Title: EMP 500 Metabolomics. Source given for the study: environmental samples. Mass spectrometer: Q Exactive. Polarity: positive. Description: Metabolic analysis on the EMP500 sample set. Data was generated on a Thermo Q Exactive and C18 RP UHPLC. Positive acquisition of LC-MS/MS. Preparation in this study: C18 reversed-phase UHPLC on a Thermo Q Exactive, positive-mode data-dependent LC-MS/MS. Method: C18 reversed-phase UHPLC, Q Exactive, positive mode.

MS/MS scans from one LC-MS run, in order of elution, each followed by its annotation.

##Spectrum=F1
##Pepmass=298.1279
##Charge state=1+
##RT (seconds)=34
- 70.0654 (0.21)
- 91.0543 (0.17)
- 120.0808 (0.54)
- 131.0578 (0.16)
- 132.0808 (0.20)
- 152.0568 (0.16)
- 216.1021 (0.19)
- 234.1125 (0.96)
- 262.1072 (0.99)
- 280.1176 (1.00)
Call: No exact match. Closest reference: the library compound, O=CC(NC(Cc1ccccc1)C(=O)O)C(O)C(O)C(O)CO ([M+H]+ 328.1391), shifted by -30.0106 (-CH2O). Formula C14H19NO6, [M+H]+. Treat the relationship as a lead only.
Annotated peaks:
  280.1176: C14H18NO5+ (H2O lost)
  262.1072: C14H16NO4+ (2 H2O lost)
  234.1125: C13H16NO3+ (CH2O2 + H2O lost)
  216.1021: C13H14NO2+ (CH6O4 lost)
  132.0808: C9H10N+
  120.0808: C8H10N+
  91.0543: C7H7+

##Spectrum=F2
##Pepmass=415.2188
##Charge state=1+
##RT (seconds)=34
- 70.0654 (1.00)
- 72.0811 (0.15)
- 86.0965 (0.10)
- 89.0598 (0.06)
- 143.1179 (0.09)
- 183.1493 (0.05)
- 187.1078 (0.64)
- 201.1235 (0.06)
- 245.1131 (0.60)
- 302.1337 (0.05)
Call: Ion C18H31N4O7+, likely [M+H]+ of C18H30N4O7; structure open. Likely class: Polypeptides. Confidence 0.99.
Annotated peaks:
  302.1337: C12H20N3O6+
  245.1131: C10H17N2O5+
  201.1235: C9H17N2O3+
  187.1078: C8H15N2O3+
  183.1493: C10H19N2O+
  143.1179: C7H15N2O+
  89.0598: C4H9O2+
  86.0965: C5H12N+
  72.0811: C4H10N+
  70.0654: C4H8N+

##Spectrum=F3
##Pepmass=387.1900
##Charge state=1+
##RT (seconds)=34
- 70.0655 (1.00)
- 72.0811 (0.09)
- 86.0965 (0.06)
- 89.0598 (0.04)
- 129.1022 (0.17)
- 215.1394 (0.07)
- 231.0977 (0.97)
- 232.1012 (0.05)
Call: Ion C16H27N4O7+, likely [M+H]+ of C16H26N4O7; structure open. Likely class: Peptidomimetics. Confidence 0.98.
Annotated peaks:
  231.0977: C9H15N2O5+
  215.1394: C10H19N2O3+
  129.1022: C6H13N2O+
  89.0598: C4H9O2+
  86.0965: C5H12N+
  72.0811: C4H10N+
  70.0655: C4H8N+

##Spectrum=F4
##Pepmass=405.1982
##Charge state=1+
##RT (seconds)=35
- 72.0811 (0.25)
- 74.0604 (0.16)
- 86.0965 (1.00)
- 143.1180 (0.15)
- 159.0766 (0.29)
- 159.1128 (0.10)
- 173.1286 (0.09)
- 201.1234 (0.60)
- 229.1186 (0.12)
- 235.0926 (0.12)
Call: Ion C16H29N4O8+, likely [M+H]+ of C16H28N4O8; structure open. Confidence 0.99.
Annotated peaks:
  235.0926: C8H15N2O6+
  229.1186: C10H17N2O4+
  201.1234: C9H17N2O3+
  173.1286: C8H17N2O2+
  159.1128: C7H15N2O2+
  159.0766: C6H11N2O3+
  143.1180: C7H15N2O+
  86.0965: C5H12N+
  74.0604: C3H8NO+
  72.0811: C4H10N+

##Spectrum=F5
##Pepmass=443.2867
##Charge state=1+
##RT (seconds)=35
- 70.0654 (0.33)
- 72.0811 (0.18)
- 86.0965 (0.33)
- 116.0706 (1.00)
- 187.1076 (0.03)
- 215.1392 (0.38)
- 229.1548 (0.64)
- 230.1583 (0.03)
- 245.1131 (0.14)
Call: Ion C21H39N4O6+, likely [M+H]+ of C21H38N4O6; structure open. Confidence 0.93.
Annotated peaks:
  245.1131: C10H17N2O5+
  229.1548: C11H21N2O3+
  215.1392: C10H19N2O3+
  116.0706: C5H10NO2+
  86.0965: C5H12N+
  72.0811: C4H10N+
  70.0654: C4H8N+

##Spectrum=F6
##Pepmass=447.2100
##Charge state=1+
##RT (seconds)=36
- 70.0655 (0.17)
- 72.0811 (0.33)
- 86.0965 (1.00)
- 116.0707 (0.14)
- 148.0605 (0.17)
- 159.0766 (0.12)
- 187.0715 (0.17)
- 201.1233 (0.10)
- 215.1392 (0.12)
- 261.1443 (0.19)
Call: Ion C18H31N4O9+, likely [M+H]+ of C18H30N4O9; structure open. Confidence 0.90.
Annotated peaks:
  261.1443: C11H21N2O5+
  215.1392: C10H19N2O3+
  201.1233: C9H17N2O3+
  187.0715: C7H11N2O4+
  159.0766: C6H11N2O3+
  148.0605: C5H10NO4+
  116.0707: C5H10NO2+
  86.0965: C5H12N+
  72.0811: C4H10N+
  70.0655: C4H8N+

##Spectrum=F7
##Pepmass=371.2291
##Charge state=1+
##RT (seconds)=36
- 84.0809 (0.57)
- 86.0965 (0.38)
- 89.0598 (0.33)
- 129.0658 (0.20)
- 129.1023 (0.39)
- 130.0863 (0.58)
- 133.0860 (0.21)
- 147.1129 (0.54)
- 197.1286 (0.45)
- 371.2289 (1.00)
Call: Ion formula C17H31N4O5+; adduct and structure open. Likely class: Polypeptides. Confidence 1.00.
Annotated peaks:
  371.2289: C17H31N4O5+ (precursor)
  197.1286: C10H17N2O2+
  147.1129: C6H15N2O2+
  130.0863: C6H12NO2+
  129.1023: C6H13N2O+
  129.0658: C5H9N2O2+
  86.0965: C5H12N+
  84.0809: C5H10N+
Possible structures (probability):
  Pyroglutamylisoleucyllysine, CCC(C)C(NC(=O)C1CCC(=O)N1)C(=O)NC(CCCCN)C(=O)O as [M+H]+, p=21%
  PyroGlu-Leu-Lys, CC(C)CC(NC(=O)C1CCC(=O)N1)C(=O)NC(CCCCN)C(=O)O as [M+H]+, p=7%
  glutamylisoleucyllysine, CCC(C)C(NC(=O)C(N)CCC(=O)O)C(=O)NC(CCCCN)C(=O)O as [M+H-H2O]+, p=4%
  glutamylleucyllysine, CC(C)CC(NC(=O)C(N)CCC(=O)O)C(=O)NC(CCCCN)C(=O)O as [M+H-H2O]+, p=4%
  not listed, p=64%

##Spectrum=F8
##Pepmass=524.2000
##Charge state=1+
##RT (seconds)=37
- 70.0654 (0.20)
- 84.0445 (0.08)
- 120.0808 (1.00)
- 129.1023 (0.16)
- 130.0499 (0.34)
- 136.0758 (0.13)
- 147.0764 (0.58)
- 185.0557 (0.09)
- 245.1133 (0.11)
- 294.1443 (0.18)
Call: Ion C22H30N5O10+, likely [M+H]+ of C22H29N5O10; structure open. Confidence 0.98.
Annotated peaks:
  294.1443: C14H20N3O4+
  245.1133: C10H17N2O5+
  185.0557: C7H9N2O4+
  147.0764: C5H11N2O3+
  136.0758: C8H10NO+
  130.0499: C5H8NO3+
  129.1023: C6H13N2O+
  120.0808: C8H10N+
  84.0445: C4H6NO+
  70.0654: C4H8N+
Possible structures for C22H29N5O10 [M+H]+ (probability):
  NC(=O)CCC(NC(=O)C(Cc1ccccc1)NC(=O)C(CC(=O)O)NC(=O)C(N)CC(=O)O)C(=O)O (in silico), p=17%
  Asp-Phe-Asp-Gln, NC(=O)CCC(NC(=O)C(CC(=O)O)NC(=O)C(Cc1ccccc1)NC(=O)C(N)CC(=O)O)C(=O)O, p=11%
  not listed, p=72%

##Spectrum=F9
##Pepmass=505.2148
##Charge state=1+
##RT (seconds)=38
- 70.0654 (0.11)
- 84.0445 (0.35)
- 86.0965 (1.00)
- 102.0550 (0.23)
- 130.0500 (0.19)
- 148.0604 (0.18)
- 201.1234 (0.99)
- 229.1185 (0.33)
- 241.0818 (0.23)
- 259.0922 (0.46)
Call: Ion C20H33N4O11+, likely [M+H]+ of C20H32N4O11; structure open. Likely class: Polypeptides. Confidence 0.97.
Annotated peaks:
  259.0922: C10H15N2O6+
  241.0818: C10H13N2O5+
  229.1185: C10H17N2O4+
  201.1234: C9H17N2O3+
  148.0604: C5H10NO4+
  130.0500: C5H8NO3+
  102.0550: C4H8NO2+
  86.0965: C5H12N+
  84.0445: C4H6NO+
  70.0654: C4H8N+
Possible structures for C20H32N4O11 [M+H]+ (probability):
  CCC(C)C(N)C(=O)NC(CC(=O)O)C(=O)NC(CCC(=O)O)C(=O)NC(CCC(=O)O)C(=O)O (in silico), p=15%
  not listed, p=85%

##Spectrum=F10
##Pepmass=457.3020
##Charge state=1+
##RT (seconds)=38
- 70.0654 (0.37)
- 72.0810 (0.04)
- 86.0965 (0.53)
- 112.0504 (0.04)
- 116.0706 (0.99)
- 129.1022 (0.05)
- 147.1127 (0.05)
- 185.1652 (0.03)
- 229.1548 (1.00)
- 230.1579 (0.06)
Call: Ion formula C22H41N4O6+; adduct and structure open. Confidence 0.99.
Annotated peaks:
  229.1548: C11H21N2O3+
  147.1127: C6H15N2O2+
  129.1022: C6H13N2O+
  116.0706: C5H10NO2+
  86.0965: C5H12N+
  72.0810: C4H10N+
  70.0654: C4H8N+

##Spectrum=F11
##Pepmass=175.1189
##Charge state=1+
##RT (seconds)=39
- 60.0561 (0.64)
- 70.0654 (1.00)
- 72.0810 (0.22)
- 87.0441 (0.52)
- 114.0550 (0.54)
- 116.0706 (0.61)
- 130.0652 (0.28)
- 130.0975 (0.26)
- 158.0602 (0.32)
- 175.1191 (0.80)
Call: Ion C6H15N4O2+, likely [M+H]+ of C6H14N4O2; structure open. Confidence 0.97.
Annotated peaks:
  175.1191: C6H15N4O2+ (precursor)
  130.0975: C5H12N3O+ (CH3NO lost)
  116.0706: C5H10NO2+ (CH5N3 lost)
  114.0550: C5H8NO2+ (CH7N3 lost)
  87.0441: C4H7O2+ (C2H8N4 lost)
  72.0810: C4H10N+
  70.0654: C4H8N+
Possible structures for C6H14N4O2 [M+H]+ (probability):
  Arginine, NC(N)=NCCCC(N)C(=O)O, p=25%
  not listed, p=75%

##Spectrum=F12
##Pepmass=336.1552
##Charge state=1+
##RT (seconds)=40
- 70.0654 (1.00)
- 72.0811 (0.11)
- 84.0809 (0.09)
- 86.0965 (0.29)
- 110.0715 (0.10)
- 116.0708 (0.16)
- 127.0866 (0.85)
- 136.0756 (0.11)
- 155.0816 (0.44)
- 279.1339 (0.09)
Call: Ion C16H22N3O5+, likely [M+H]+ of C16H21N3O5; structure open. Confidence 0.97.
Annotated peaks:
  279.1339: C14H19N2O4+ (C2H3NO lost)
  155.0816: C7H11N2O2+
  136.0756: C8H10NO+
  127.0866: C6H11N2O+
  116.0708: C5H10NO2+
  110.0715: C5H8N3+
  86.0965: C5H12N+
  84.0809: C5H10N+
  72.0811: C4H10N+
  70.0654: C4H8N+
Possible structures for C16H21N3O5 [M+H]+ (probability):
  Gly-Pro-Tyr, NCC(=O)N1CCCC1C(=O)NC(Cc1ccc(O)cc1)C(=O)O, p=35%
  not listed, p=65%

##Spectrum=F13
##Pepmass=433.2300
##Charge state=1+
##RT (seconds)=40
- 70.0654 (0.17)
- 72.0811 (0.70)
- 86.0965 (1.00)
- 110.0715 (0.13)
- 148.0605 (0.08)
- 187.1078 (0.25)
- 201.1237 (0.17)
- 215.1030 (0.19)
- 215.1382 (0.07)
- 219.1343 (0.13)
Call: Ion C18H33N4O8+, likely [M+H]+ of C18H32N4O8; structure open. Confidence 0.94.
Annotated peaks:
  219.1343: C9H19N2O4+
  215.1382: C10H19N2O3+
  215.1030: C9H15N2O4+
  201.1237: C9H17N2O3+
  187.1078: C8H15N2O3+
  148.0605: C5H10NO4+
  110.0715: C5H8N3+
  86.0965: C5H12N+
  72.0811: C4H10N+
  70.0654: C4H8N+
Possible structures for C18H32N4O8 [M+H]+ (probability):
  CCC(C)C(NC(=O)C(NC(=O)C(N)CC(=O)O)C(C)C)C(=O)NC(CO)C(=O)O (in silico), p=6%
  CC(C)CC(NC(=O)C(NC(=O)C(N)CC(=O)O)C(C)C)C(=O)NC(CO)C(=O)O (in silico), p=4%
  not listed, p=90%

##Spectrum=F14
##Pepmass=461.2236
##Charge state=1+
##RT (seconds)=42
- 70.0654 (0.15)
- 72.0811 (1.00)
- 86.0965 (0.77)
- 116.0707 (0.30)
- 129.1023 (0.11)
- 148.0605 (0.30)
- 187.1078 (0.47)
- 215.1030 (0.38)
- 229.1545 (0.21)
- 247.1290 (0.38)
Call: Ion C19H33N4O9+, likely [M+H]+ of C19H32N4O9; structure open. Confidence 0.94.
Annotated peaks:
  247.1290: C10H19N2O5+
  229.1545: C11H21N2O3+
  215.1030: C9H15N2O4+
  187.1078: C8H15N2O3+
  148.0605: C5H10NO4+
  129.1023: C6H13N2O+
  116.0707: C5H10NO2+
  86.0965: C5H12N+
  72.0811: C4H10N+
  70.0654: C4H8N+

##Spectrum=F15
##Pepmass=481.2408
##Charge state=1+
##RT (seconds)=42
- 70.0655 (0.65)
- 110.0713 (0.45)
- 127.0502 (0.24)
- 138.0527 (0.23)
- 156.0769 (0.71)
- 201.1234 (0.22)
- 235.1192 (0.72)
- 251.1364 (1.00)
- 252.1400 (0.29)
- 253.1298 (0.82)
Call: Ion formula C21H33N6O7+; adduct and structure open. Confidence 1.00.
Annotated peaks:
  253.1298: C11H17N4O3+
  235.1192: C11H15N4O2+
  201.1234: C9H17N2O3+
  156.0769: C6H10N3O2+
  127.0502: C5H7N2O2+
  110.0713: C5H8N3+
  70.0655: C4H8N+

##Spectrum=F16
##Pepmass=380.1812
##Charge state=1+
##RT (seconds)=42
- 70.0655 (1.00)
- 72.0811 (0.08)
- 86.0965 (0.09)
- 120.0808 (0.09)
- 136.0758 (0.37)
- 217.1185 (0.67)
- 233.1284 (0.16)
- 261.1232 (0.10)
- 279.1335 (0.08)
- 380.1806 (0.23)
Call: Ion C18H26N3O6+, likely [M+H]+ of C18H25N3O6; structure open. Confidence 0.98.
Annotated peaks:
  380.1806: C18H26N3O6+ (precursor)
  279.1335: C14H19N2O4+
  261.1232: C14H17N2O3+
  233.1284: C13H17N2O2+
  217.1185: C9H17N2O4+
  136.0758: C8H10NO+
  120.0808: C8H10N+
  86.0965: C5H12N+
  72.0811: C4H10N+
  70.0655: C4H8N+
Possible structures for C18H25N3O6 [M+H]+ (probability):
  Tyr-Pro-Thr, CC(O)C(NC(=O)C1CCCN1C(=O)C(N)Cc1ccc(O)cc1)C(=O)O, p=49%
  Thr-Pro-Tyr, CC(O)C(N)C(=O)N1CCCC1C(=O)NC(Cc1ccc(O)cc1)C(=O)O, p=4%
  not listed, p=47%

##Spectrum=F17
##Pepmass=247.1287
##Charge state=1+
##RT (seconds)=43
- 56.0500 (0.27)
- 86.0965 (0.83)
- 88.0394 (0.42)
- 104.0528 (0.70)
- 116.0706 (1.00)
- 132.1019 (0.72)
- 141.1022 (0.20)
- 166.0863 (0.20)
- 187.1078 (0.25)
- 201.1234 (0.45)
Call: Ion formula C10H19N2O5+; adduct and structure open. Confidence 1.00.
Annotated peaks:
  201.1234: C9H17N2O3+ (CH2O2 lost)
  187.1078: C8H15N2O3+ (C2H4O2 lost)
  166.0863: C9H12NO2+ (CH7NO3 lost)
  141.1022: C7H13N2O+
  132.1019: C6H14NO2+
  116.0706: C5H10NO2+
  88.0394: C3H6NO2+
  86.0965: C5H12N+
  56.0500: C3H6N+

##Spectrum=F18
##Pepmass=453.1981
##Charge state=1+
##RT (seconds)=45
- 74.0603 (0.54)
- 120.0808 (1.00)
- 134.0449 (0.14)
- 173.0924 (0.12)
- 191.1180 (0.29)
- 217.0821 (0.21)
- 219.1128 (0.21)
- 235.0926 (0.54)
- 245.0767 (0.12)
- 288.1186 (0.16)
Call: Ion C20H29N4O8+, likely [M+H]+ of C20H28N4O8; structure open. Confidence 0.99.
Annotated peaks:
  288.1186: C11H18N3O6+
  245.0767: C9H13N2O6+
  235.0926: C8H15N2O6+
  219.1128: C12H15N2O2+
  217.0821: C8H13N2O5+
  191.1180: C11H15N2O+
  173.0924: C7H13N2O3+
  134.0449: C4H8NO4+
  120.0808: C8H10N+
  74.0603: C3H8NO+
Possible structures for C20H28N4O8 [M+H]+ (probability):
  CC(NC(=O)C(N)Cc1ccccc1)C(=O)NC(C(=O)NC(CC(=O)O)C(=O)O)C(C)O (in silico), p=24%
  not listed, p=76%

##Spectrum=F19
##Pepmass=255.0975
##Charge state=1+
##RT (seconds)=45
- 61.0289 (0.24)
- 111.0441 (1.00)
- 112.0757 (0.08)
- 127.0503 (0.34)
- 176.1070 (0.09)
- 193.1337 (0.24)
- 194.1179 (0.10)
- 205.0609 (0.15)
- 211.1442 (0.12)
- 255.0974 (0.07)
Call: Ion formula C11H15N2O5+; adduct and structure open. Confidence 1.00.
Annotated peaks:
  255.0974: C11H15N2O5+ (precursor)
  205.0609: C10H9N2O3+ (CH6O2 lost)
  127.0503: C5H7N2O2+
  112.0757: C6H10NO+
  111.0441: C6H7O2+
  61.0289: C2H5O2+

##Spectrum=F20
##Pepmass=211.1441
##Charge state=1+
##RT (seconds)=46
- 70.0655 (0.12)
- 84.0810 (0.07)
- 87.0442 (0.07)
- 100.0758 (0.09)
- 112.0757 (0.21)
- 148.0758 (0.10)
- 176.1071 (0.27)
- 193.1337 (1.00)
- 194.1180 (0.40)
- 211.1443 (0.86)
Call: Ion C11H19N2O2+, likely [M+H]+ of C11H18N2O2; structure open. Confidence 0.94.
Annotated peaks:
  211.1443: C11H19N2O2+ (precursor)
  194.1180: C11H16NO2+ (NH3 lost)
  193.1337: C11H17N2O+ (H2O lost)
  176.1071: C11H14NO+ (H2O + NH3 lost)
  148.0758: C9H10NO+ (C2H9NO lost)
  112.0757: C6H10NO+ (C5H9NO lost)
  100.0758: C5H10NO+
  87.0442: C4H7O2+
  84.0810: C5H10N+
  70.0655: C4H8N+

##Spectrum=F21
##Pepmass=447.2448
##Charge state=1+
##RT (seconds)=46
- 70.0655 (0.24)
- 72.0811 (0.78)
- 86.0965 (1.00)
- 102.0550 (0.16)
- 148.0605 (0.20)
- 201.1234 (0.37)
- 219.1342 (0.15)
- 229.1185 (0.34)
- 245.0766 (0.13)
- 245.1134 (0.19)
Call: Ion C19H35N4O8+, likely [M+H]+ of C19H34N4O8; structure open. Confidence 0.94.
Annotated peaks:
  245.1134: C10H17N2O5+
  245.0766: C9H13N2O6+
  229.1185: C10H17N2O4+
  219.1342: C9H19N2O4+
  201.1234: C9H17N2O3+
  148.0605: C5H10NO4+
  102.0550: C4H8NO2+
  86.0965: C5H12N+
  72.0811: C4H10N+
  70.0655: C4H8N+
Possible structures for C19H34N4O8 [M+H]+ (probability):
  CCC(C)C(NC(=O)C(CCC(=O)O)NC(=O)C(N)C(C)C)C(=O)NC(CO)C(=O)O (in silico), p=16%
  not listed, p=84%

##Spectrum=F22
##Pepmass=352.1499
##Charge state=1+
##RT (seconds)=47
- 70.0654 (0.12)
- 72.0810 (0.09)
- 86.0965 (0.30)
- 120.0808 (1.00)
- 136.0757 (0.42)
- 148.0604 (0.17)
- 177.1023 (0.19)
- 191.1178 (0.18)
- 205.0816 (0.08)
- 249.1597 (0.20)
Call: Ion C16H22N3O6+, likely [M+H]+ of C16H21N3O6; structure open. Confidence 0.99.
Annotated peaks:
  249.1597: C14H21N2O2+
  205.0816: C7H13N2O5+
  191.1178: C11H15N2O+
  177.1023: C10H13N2O+
  148.0604: C5H10NO4+
  136.0757: C8H10NO+
  120.0808: C8H10N+
  86.0965: C5H12N+
  72.0810: C4H10N+
  70.0654: C4H8N+
Possible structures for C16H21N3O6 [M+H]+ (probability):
  Gly-Phe-Glu, NCC(=O)NC(Cc1ccccc1)C(=O)NC(CCC(=O)O)C(=O)O, p=6%
  Phe-Gly-Glu, NC(Cc1ccccc1)C(=O)NCC(=O)NC(CCC(=O)O)C(=O)O, p=5%
  not listed, p=89%

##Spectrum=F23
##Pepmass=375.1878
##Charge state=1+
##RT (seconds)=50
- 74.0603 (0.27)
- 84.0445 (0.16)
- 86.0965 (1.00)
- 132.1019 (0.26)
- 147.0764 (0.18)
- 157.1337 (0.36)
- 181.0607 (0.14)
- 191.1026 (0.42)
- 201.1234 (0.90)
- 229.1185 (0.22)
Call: Ion C15H27N4O7+, likely [M+H]+ of C15H26N4O7; structure open. Confidence 0.92.
Annotated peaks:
  229.1185: C10H17N2O4+
  201.1234: C9H17N2O3+
  191.1026: C7H15N2O4+
  181.0607: C8H9N2O3+
  157.1337: C8H17N2O+
  147.0764: C5H11N2O3+
  132.1019: C6H14NO2+
  86.0965: C5H12N+
  84.0445: C4H6NO+
  74.0603: C3H8NO+

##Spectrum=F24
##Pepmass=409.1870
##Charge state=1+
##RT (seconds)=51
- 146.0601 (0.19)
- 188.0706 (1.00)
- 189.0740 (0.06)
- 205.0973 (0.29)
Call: Ion formula C22H25N4O4+; adduct and structure open. Likely class: Indoles and derivatives. Confidence 0.99.
Annotated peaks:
  205.0973: C11H13N2O2+
  188.0706: C11H10NO2+
  146.0601: C9H8NO+
Possible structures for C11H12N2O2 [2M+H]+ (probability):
  Tryptophan, NC(Cc1c[nH]c2ccccc12)C(=O)O, p=30%
  not listed, p=70%

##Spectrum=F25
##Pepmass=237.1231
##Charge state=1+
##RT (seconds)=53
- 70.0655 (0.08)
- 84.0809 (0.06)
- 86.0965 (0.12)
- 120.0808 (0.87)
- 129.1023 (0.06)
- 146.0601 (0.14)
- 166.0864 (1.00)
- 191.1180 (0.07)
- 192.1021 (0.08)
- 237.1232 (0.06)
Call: Ion formula C12H17N2O3+; adduct and structure open. Confidence 1.00.
Annotated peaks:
  237.1232: C12H17N2O3+ (precursor)
  192.1021: C11H14NO2+ (CH3NO lost)
  191.1180: C11H15N2O+ (CH2O2 lost)
  166.0864: C9H12NO2+ (C3H5NO lost)
  146.0601: C9H8NO+ (C3H9NO2 lost)
  129.1023: C6H13N2O+
  120.0808: C8H10N+
  86.0965: C5H12N+
  84.0809: C5H10N+
  70.0655: C4H8N+

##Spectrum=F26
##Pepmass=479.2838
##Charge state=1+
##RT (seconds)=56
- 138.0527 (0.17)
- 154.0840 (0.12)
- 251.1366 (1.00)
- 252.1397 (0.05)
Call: Ion formula C22H40N4NaO6+; adduct and structure open. Confidence 0.97.
Annotated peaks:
  251.1366: C11H20N2NaO3+
  154.0840: C6H13NNaO2+
  138.0527: C5H9NNaO2+

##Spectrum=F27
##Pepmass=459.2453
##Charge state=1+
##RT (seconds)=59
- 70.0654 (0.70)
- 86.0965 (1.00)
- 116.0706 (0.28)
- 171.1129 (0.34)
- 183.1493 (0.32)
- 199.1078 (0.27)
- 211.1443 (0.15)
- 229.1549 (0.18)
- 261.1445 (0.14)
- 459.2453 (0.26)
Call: Ion C20H35N4O8+, likely [M+H]+ of C20H34N4O8; structure open. Likely class: Polypeptides. Confidence 0.99.
Annotated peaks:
  459.2453: C20H35N4O8+ (precursor)
  261.1445: C11H21N2O5+
  229.1549: C11H21N2O3+
  211.1443: C11H19N2O2+
  199.1078: C9H15N2O3+
  183.1493: C10H19N2O+
  171.1129: C8H15N2O2+
  116.0706: C5H10NO2+
  86.0965: C5H12N+
  70.0654: C4H8N+

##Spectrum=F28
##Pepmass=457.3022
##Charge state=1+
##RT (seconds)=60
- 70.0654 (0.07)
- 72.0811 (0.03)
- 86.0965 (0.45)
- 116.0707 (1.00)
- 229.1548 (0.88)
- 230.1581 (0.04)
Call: Ion formula C22H41N4O6+; adduct and structure open. Likely class: Carboxylic acids and derivatives. Confidence 0.99.
Annotated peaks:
  229.1548: C11H21N2O3+
  116.0707: C5H10NO2+
  86.0965: C5H12N+
  70.0654: C4H8N+

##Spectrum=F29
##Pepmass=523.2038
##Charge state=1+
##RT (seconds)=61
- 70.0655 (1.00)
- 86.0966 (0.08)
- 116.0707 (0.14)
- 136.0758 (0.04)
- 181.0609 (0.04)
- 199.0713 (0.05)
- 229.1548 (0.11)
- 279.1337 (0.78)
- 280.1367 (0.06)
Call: Ion formula C23H31N4O10+; adduct and structure open. Confidence 0.99.
Annotated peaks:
  279.1337: C14H19N2O4+
  229.1548: C11H21N2O3+
  199.0713: C8H11N2O4+
  136.0758: C8H10NO+
  116.0707: C5H10NO2+
  86.0966: C5H12N+
  70.0655: C4H8N+

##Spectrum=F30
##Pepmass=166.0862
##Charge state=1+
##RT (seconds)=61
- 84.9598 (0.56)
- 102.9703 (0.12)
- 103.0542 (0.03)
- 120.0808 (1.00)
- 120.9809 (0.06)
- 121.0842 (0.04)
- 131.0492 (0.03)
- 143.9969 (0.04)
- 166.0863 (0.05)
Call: Ion formula C9H12NO2+; adduct and structure open. May be an in-source fragment. Confidence 1.00.
Annotated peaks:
  166.0863: C9H12NO2+ (precursor)
  120.0808: C8H10N+ (CH2O2 lost)
